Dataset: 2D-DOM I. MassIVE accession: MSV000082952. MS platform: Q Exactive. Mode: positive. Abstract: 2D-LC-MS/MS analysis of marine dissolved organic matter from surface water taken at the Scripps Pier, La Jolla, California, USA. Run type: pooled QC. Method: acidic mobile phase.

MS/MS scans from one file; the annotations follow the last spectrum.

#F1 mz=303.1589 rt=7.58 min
STRONG (above 20% of base peak) at m/z 303.1588 [C18H23O4+ (precursor)], 285.1487 [C18H21O3+ loss of H2O], 257.1530, 254.1465, 247.0962 [C14H15O4+ loss of C4H8], 243.1374, 219.1019 [C13H15O3+ loss of C5H8O], 151.0752 [C9H11O2+].
WEAK (below 20%) at m/z 261.1493 [C16H21O3+ loss of C2H2O], 243.1019 [C15H15O3+ loss of C3H8O], 236.1364, 229.0859 [C14H13O3+ loss of C4H10O], 225.1274 [C16H17O+ loss of C2H6O3], 211.1120 [C15H15O+ loss of C3H8O3], 187.1122 [C13H15O+], 187.0756 [C12H11O2+], 173.0962 [C12H13O+], 157.1014 [C12H13+], 121.1015 [C9H13+], 121.0651 [C8H9O+], 119.0856 [C9H11+], 109.0650 [C7H9O+].
#F2 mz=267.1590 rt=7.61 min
STRONG (above 20% of base peak) at m/z 267.1590 [C15H23O4+ (precursor)], 235.1329 [C14H19O3+ loss of CH4O], 217.1224 [C14H17O2+ loss of CH6O2], 207.1380 [C13H19O2+ loss of C2H4O2], 193.1224 [C12H17O2+ loss of C3H6O2], 189.1275 [C13H17O+ loss of C2H6O3], 165.0911 [C10H13O2+], 97.0653 [C6H9O+].
WEAK (below 20%) at m/z 249.1489 [C15H21O3+ loss of H2O], 207.1015 [C12H15O3+ loss of C3H8O], 199.1118, 175.1118 [C12H15O+ loss of C3H8O3], 161.0962 [C11H13O+], 151.1118 [C10H15O+], 151.0755 [C9H11O2+], 139.0754 [C8H11O2+], 133.1013 [C10H13+], 129.0910, 123.0806 [C8H11O+], 111.0810 [C7H11O+], 95.0860 [C7H11+], 93.0704 [C7H9+].
#F3 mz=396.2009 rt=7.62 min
STRONG (above 20% of base peak) at m/z 379.1740, 361.2018, 361.1642 [C20H25O6+ loss of H2O + NH3], 347.1489 [C19H23O6+ loss of CH7NO], 343.1536, 333.1694 [C19H25O5+ loss of CH5NO2], 329.1382 [C19H21O5+ loss of CH9NO2], 319.1544 [C18H23O5+ loss of C2H7NO2], 315.1593 [C19H23O4+ loss of CH7NO3], 301.1429, 283.1331 [C18H19O3+], 273.1492 [C17H21O3+], 229.1432 [C12H21O4+].
WEAK (below 20%) at m/z 347.1868, 343.1914, 311.1282 [C19H19O4+ loss of CH11NO3], 297.1488 [C19H21O3+ loss of CH9NO4], 287.1648 [C18H23O3+], 287.1280 [C17H19O4+], 269.1538 [C18H21O2+], 255.1380 [C17H19O2+], 241.1214.
#F4 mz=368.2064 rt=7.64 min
STRONG (above 20% of base peak) at m/z 351.1803 [C19H27O6+ loss of NH3], 351.1429, 333.2058, 333.1697 [C19H25O5+ loss of H2O + NH3], 319.1543 [C18H23O5+ loss of CH7NO], 315.1597 [C19H23O4+ loss of 2 H2O + NH3], 305.1750 [C18H25O4+ loss of CH5NO2], 301.1438 [C18H21O4+ loss of CH9NO2], 291.1597 [C17H23O4+ loss of C2H7NO2], 291.1229 [C16H19O5+ loss of C3H11NO], 287.1646 [C18H23O3+ loss of CH7NO3], 277.1438 [C16H21O4+ loss of C3H9NO2], 273.1487 [C17H21O3+ loss of C2H9NO3], 269.1530, 259.1700 [C17H23O2+], 259.1328 [C16H19O3+], 245.1545 [C16H21O2+], 231.1381 [C15H19O2+], 217.1226 [C14H17O2+], 213.1268, 145.0859 [C7H13O3+], 131.0704 [C6H11O3+].
#F5 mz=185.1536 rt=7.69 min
STRONG (above 20% of base peak) at m/z 185.1537 [C11H21O2+ (precursor)], 167.1431 [C11H19O+ loss of H2O], 149.1326 [C11H17+ loss of 2 H2O], 121.1014 [C9H13+ loss of C2H8O2], 109.1016 [C8H13+ loss of C3H8O2], 107.0859 [C8H11+ loss of C3H10O2], 95.0860 [C7H11+ loss of C4H10O2], 93.0704 [C7H9+ loss of C4H12O2], 85.0654 [C5H9O+], 84.9603, 81.0705 [C6H9+].
WEAK (below 20%) at m/z 162.0074, 143.9968, 123.1170 [C9H15+ loss of C2H6O2], 120.9812, 111.0807 [C7H11O+ loss of C4H10O], 102.9706, 99.0811 [C6H11O+ loss of C5H10O], 97.1017 [C7H13+ loss of C4H8O2], 83.0861 [C6H11+], 79.0549 [C6H7+], 75.0447 [C3H7O2+].

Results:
F1 (303.1589): Ion formula C18H23O4+; adduct and structure open.
F2 (267.1590): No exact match. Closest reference: Methyl jasmonate, CCC=CCC1C(=O)CCC1CC(=O)OC ([M+H]+ 225.1485), shifted by +42.0106 (+C2H2O). Likely C15H22O4, observed as [M+H]+. Treat the relationship as a lead only.
F3 (396.2009): Likely formula C20H26O7 ([M+NH4]+, ion C20H30NO7+). Confidence 0.98.
Chance of each structure for C20H26O7 [M+NH4]+: COC(=O)CC1OC(=O)C=C2C3(C)CCCC(C)(C(C)=O)C3C(O)C3OC213: 0.10; something else: 0.90
F4 (368.2064): Likely formula C19H26O6 ([M+NH4]+, ion C19H30NO6+).
F5 (185.1536): Likely formula C11H20O2 ([M+H]+, ion C11H21O2+). Confidence 0.90.
